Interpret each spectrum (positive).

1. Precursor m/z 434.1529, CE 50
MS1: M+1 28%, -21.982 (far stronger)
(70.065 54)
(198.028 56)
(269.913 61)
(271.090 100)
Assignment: Ion C18H25N3NaO8+, likely [M+Na]+ of C18H25N3O8; structure open. Another ion of the same compound would help confirm this. Estimated probability 0.92. RT = 670 s.
Assigned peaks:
70.065 = C4H8N+
198.028 = C10H7NaO3+•
271.090 = C9H16N2NaO6+ loss of C9H9NO2

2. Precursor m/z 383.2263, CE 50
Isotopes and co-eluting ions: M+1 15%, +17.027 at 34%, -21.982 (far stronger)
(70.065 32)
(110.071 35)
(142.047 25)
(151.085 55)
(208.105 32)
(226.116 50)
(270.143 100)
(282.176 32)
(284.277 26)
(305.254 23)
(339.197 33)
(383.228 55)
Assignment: Ion C16H32N4NaO5+, likely [M+Na]+ of C16H32N4O5; structure open. Class: Polypeptides. Estimated probability 0.96. RT = 681 s.
Possible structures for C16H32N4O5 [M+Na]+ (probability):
Thr-Lys-Ile, CCC(C)C(NC(=O)C(CCCCN)NC(=O)C(N)C(C)O)C(=O)O (0.06)
Thr-Lys-Leu, CC(C)CC(NC(=O)C(CCCCN)NC(=O)C(N)C(C)O)C(=O)O (0.04)
other (0.90)
Assigned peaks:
70.065 = C4H8N+
110.071 = C5H8N3+
142.047 = C4H9NNaO3+
151.085 = C6H12N2NaO+
208.105 = C8H15N3NaO2+ loss of C8H17NO3
226.116 = C8H17N3NaO3+ loss of C8H15NO2
270.143 = C10H21N3NaO4+ loss of C6H11NO
383.228 = precursor

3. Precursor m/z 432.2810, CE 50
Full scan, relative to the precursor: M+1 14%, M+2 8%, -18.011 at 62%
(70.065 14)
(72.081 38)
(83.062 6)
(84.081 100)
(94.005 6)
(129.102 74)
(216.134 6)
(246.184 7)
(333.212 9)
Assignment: Ion C19H38N5O6+, likely [M+H]+ of C19H37N5O6; structure open. Class: Polypeptides. Estimated probability 0.97. RT = 705 s.
Assigned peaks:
70.065 = C4H8N+
72.081 = C4H10N+
84.081 = C5H10N+
129.102 = C6H13N2O+
216.134 = C9H18N3O3+
246.184 = C16H24NO+ loss of C3H14N4O5

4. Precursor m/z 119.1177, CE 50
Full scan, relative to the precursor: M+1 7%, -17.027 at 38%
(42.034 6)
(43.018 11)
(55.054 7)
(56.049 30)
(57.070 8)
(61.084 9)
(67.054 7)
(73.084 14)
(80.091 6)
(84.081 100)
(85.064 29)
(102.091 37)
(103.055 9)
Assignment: Ion C5H15N2O+, likely [M+H]+ of C5H14N2O; structure open. Estimated probability 0.81. RT = 895 s.
Possible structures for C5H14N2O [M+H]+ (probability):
3-Hydroxycadaverine, NCCC(O)CCN (0.10)
1,4-diaminopentan-3-ol, CC(N)C(O)CCN (0.04)
other (0.86)
Assigned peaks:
42.034 = C2H4N+ loss of C3H11NO
43.018 = C2H3O+ loss of C3H12N2
55.054 = C4H7+ loss of CH8N2O
56.049 = C3H6N+ loss of C2H9NO
57.070 = C4H9+ loss of CH6N2O
84.081 = C5H10N+ loss of H2O + NH3
102.091 = C5H12NO+ loss of NH3

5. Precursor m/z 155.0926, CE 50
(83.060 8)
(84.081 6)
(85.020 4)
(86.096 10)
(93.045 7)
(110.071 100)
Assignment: Ion C6H11N4O+, likely [M+H]+ of C6H10N4O; structure open. Class: Carboxylic acids and derivatives. Estimated probability 0.99. RT = 588 s.
Possible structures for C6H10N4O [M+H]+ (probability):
2-amino-3-(1H-imidazol-5-yl)propanimidic acid, N=C(O)C(N)Cc1cnc[nH]1 (0.45)
other (0.55)
Assigned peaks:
83.060 = C4H7N2+ loss of C2H4N2O
84.081 = C5H10N+ loss of CHN3O
93.045 = C5H5N2+ loss of CH6N2O
110.071 = C5H8N3+ loss of CH3NO

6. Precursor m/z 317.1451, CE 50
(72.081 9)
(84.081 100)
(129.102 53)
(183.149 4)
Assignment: Composition C12H21N4O6+; not identified further. Another ion of the same compound would help confirm this. Estimated probability 0.92. RT = 701 s.
Assigned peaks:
72.081 = C4H10N+
84.081 = C5H10N+
129.102 = C6H13N2O+ loss of C6H8N2O5
183.149 = C10H19N2O+ loss of C2H2N2O5

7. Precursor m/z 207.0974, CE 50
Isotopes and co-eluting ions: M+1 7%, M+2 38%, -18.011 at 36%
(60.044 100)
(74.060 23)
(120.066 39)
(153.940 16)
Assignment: Composition C7H15N2O5+; not identified further. Class: Carboxylic acids and derivatives. Estimated probability 1.00. RT = 676 s.
Possible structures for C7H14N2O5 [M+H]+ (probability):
Serinylthreonine, CC(O)C(NC(=O)C(N)CO)C(=O)O (0.06)
2-amino-3-[(2S)-2-amino-3-hydroxypropanoyl]oxybutanoic acid, CC(OC(=O)C(N)CO)C(N)C(=O)O (0.04)
other (0.90)
Assigned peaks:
60.044 = C2H6NO+ loss of C5H9NO4
74.060 = C3H8NO+ loss of C4H7NO4
120.066 = C4H10NO3+ loss of C3H5NO2

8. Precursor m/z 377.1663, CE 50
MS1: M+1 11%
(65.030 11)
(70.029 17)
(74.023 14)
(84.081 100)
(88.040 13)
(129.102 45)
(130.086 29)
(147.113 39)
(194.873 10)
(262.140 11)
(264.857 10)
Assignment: Ion C14H25N4O8+, likely [M+H]+ of C14H24N4O8; structure open. Estimated probability 0.99. RT = 892 s.
Assigned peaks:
70.029 = C3H4NO+
74.023 = C2H4NO2+
84.081 = C5H10N+
88.040 = C3H6NO2+
129.102 = C6H13N2O+
130.086 = C6H12NO2+
147.113 = C6H15N2O2+
262.140 = C10H20N3O5+ loss of C4H5NO3

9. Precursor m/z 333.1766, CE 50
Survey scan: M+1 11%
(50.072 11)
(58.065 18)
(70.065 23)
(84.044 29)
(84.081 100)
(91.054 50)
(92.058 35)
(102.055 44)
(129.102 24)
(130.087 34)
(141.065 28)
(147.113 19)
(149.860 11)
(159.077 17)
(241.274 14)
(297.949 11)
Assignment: Ion C13H25N4O6+, likely [M+H]+ of C13H24N4O6; structure open. Class: Polypeptides. Estimated probability 0.99. RT = 863 s.
Assigned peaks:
58.065 = C3H8N+
70.065 = C4H8N+
84.044 = C4H6NO+
84.081 = C5H10N+
91.054 = C7H7+
102.055 = C4H8NO2+
129.102 = C6H13N2O+
130.087 = C6H12NO2+
141.065 = C6H9N2O2+ loss of C7H16N2O4
147.113 = C6H15N2O2+ loss of C7H10N2O4
159.077 = C6H11N2O3+ loss of C7H14N2O3

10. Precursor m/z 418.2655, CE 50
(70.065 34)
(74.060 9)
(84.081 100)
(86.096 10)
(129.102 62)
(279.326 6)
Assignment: Ion C18H36N5O6+, likely [M+H]+ of C18H35N5O6; structure open. Estimated probability 0.96. RT = 695 s.
Possible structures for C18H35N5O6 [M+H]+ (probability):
CC(C)CC(NC(=O)C(NC(=O)CNC(=O)C(N)CCCCN)C(C)O)C(=O)O (in silico) (0.07)
CCC(C)C(NC(=O)C(NC(=O)CNC(=O)C(N)CCCCN)C(C)O)C(=O)O (in silico) (0.03)
other (0.90)
Assigned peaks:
70.065 = C4H8N+
74.060 = C3H8NO+
84.081 = C5H10N+
86.096 = C5H12N+
129.102 = C6H13N2O+

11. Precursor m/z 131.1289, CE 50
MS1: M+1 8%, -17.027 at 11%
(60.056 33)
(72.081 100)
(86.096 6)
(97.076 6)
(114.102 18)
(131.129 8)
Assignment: Composition C5H15N4+; not identified further. Class: Organonitrogen compounds. Estimated probability 1.00. RT = 784 s.
Assigned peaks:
72.081 = C4H10N+ loss of CH5N3
114.102 = C5H12N3+ loss of NH3
131.129 = precursor

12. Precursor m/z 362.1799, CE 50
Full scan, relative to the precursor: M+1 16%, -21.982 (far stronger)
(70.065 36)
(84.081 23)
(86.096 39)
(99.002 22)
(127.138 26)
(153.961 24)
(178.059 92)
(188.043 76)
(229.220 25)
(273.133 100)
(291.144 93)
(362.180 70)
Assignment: Ion C15H25N5NaO4+, likely [M+Na]+ of C15H25N5O4; structure open. Class: Polypeptides. Another ion of the same compound would help confirm this. Estimated probability 0.93. RT = 590 s.
Assigned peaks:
70.065 = C4H8N+
84.081 = C5H10N+
86.096 = C5H12N+
178.059 = C6H9N3NaO2+ loss of C9H16N2O2
188.043 = C7H7N3NaO2+ loss of C8H18N2O2
273.133 = C12H18N4NaO2+ loss of C3H7NO2
362.180 = precursor

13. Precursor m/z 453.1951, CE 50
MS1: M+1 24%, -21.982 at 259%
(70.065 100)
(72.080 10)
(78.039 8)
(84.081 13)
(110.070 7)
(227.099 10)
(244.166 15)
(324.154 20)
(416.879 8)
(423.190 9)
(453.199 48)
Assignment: Ion C18H30N4NaO8+, likely [M+Na]+ of C18H30N4O8; structure open. Another ion of the same compound would help confirm this. Estimated probability 0.93. RT = 573 s.
Assigned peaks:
70.065 = C4H8N+
72.080 = C4H10N+
84.081 = C5H10N+
453.199 = precursor

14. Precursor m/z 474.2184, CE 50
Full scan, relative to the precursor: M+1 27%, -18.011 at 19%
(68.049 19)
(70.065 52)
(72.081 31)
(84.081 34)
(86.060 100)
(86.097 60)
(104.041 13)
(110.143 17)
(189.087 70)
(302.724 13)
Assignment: Ion C19H32N5O9+, likely [M+H]+ of C19H31N5O9; structure open. Estimated probability 0.94. RT = 627 s.
Assigned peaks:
68.049 = C4H6N+
70.065 = C4H8N+
72.081 = C4H10N+
84.081 = C5H10N+
86.060 = C4H8NO+
86.097 = C5H12N+
189.087 = C7H13N2O4+

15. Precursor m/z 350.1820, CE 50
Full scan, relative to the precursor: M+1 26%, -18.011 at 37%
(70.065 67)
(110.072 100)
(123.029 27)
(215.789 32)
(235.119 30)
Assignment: Composition C16H24N5O4+; not identified further. Estimated probability 0.91. RT = 636 s.
Possible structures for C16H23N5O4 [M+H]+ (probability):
NC(Cc1cnc[nH]1)C(=O)N1CCCC1C(=O)N1CCCC1C(=O)O (0.30)
O=C(NC(Cc1cnc[nH]1)C(=O)N1CCCC1C(=O)O)C1CCCN1 (0.16)
other (0.54)
Assigned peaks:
70.065 = C4H8N+
110.072 = C5H8N3+
235.119 = C11H15N4O2+ loss of C5H9NO2

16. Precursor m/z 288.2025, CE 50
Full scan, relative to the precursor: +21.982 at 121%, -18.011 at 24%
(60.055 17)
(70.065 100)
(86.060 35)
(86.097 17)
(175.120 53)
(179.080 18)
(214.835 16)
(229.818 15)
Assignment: Ion C12H26N5O3+, likely [M+H]+ of C12H25N5O3; structure open. Class: Carboxylic acids and derivatives. Estimated probability 0.94. RT = 806 s.
Assigned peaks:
70.065 = C4H8N+
86.060 = C4H8NO+
86.097 = C5H12N+
175.120 = C6H15N4O2+ loss of C6H11NO

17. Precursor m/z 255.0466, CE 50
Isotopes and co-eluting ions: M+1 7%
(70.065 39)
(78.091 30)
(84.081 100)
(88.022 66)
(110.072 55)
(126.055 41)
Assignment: Ion C7H15N2O4S2+, likely [M+H]+ of C7H14N2O4S2; structure open. Class: Carboxylic acids and derivatives. Estimated probability 0.95. RT = 773 s.
Possible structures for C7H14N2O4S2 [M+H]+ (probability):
Djenkolic Acid, NC(CSCSCC(N)C(=O)O)C(=O)O (0.45)
NC(CCSSCC(N)C(=O)O)C(=O)O (0.07)
other (0.48)
Assigned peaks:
70.065 = C4H8N+ loss of C3H7NO4S2
84.081 = C5H10N+ loss of C2H5NO4S2
88.022 = C3H6NS+ loss of C4H9NO4S
126.055 = C6H8NO2+ loss of CH7NO2S2

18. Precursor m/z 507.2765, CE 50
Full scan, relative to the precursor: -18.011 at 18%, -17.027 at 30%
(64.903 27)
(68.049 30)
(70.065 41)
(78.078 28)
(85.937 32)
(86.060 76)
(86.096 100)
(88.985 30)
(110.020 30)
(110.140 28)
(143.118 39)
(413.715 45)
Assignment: Composition C20H39N6O9+; not identified further. Another ion of the same compound would help confirm this. Estimated probability 0.98. RT = 797 s.
Assigned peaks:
68.049 = C4H6N+
70.065 = C4H8N+
86.060 = C4H8NO+
86.096 = C5H12N+
143.118 = C7H15N2O+

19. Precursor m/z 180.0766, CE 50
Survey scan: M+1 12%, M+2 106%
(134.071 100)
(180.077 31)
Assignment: Composition C8H10N3O2+; not identified further. Estimated probability 0.98. RT = 729 s.
Assigned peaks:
134.071 = C7H8N3+ loss of CH2O2
180.077 = precursor

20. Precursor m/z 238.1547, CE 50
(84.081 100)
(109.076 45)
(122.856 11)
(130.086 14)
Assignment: Ion C12H20N3O2+, likely [M+H]+ of C12H19N3O2; structure open. Estimated probability 0.90. RT = 902 s.
Assigned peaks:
84.081 = C5H10N+ loss of C7H10N2O2
109.076 = C6H9N2+ loss of C6H11NO2
130.086 = C6H12NO2+ loss of C6H8N2

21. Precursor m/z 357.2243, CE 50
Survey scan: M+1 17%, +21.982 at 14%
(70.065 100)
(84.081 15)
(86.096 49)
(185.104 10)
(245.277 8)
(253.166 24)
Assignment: Composition C15H29N6O4+; not identified further. Another ion of the same compound would help confirm this. Estimated probability 0.92. RT = 668 s.
Assigned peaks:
70.065 = C4H8N+
84.081 = C5H10N+
86.096 = C5H12N+
253.166 = C12H21N4O2+ loss of C3H8N2O2

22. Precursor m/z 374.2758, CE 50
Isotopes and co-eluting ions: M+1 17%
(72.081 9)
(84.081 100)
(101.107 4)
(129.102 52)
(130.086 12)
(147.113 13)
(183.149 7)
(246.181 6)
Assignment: Composition C17H36N5O4+; not identified further. Class: Polypeptides. Estimated probability 1.00. RT = 957 s.
Assigned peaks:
72.081 = C4H10N+
84.081 = C5H10N+
101.107 = C5H13N2+
129.102 = C6H13N2O+
130.086 = C6H12NO2+
147.113 = C6H15N2O2+
183.149 = C10H19N2O+ loss of C7H17N3O3
246.181 = C11H24N3O3+ loss of C6H12N2O

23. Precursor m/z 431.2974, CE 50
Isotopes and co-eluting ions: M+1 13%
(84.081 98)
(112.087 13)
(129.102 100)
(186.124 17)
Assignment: Ion C19H39N6O5+, likely [M+H]+ of C19H38N6O5; structure open. Class: Polypeptides. Estimated probability 0.96. RT = 952 s.
Assigned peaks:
84.081 = C5H10N+
112.087 = C5H10N3+
129.102 = C6H13N2O+
186.124 = C8H16N3O2+

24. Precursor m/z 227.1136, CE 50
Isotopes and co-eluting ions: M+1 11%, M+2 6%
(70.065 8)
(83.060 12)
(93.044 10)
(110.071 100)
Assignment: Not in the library, but it fragments like Histidinyl-Isoleucine (CCC(C)C(NC(=O)C(N)Cc1c[nH]cn1)C(=O)O) offset by -42.0470 = -C3H6. Likely C9H14N4O3, observed as [M+H]+. Treat the relationship as a lead only. RT = 748 s.
Assigned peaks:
70.065 = C4H8N+ loss of C5H7N3O3
83.060 = C4H7N2+ loss of C5H8N2O3
93.044 = C5H5N2+ loss of C4H10N2O3
110.071 = C5H8N3+ loss of C4H7NO3

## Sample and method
Source: Escherichia coli
Mass spectrometer: Thermo Orbitrap Exploris 240
Time: 4 h
Strain: clinical isolate
Material: culture supernatant
Dose: 4x MIC
Dataset: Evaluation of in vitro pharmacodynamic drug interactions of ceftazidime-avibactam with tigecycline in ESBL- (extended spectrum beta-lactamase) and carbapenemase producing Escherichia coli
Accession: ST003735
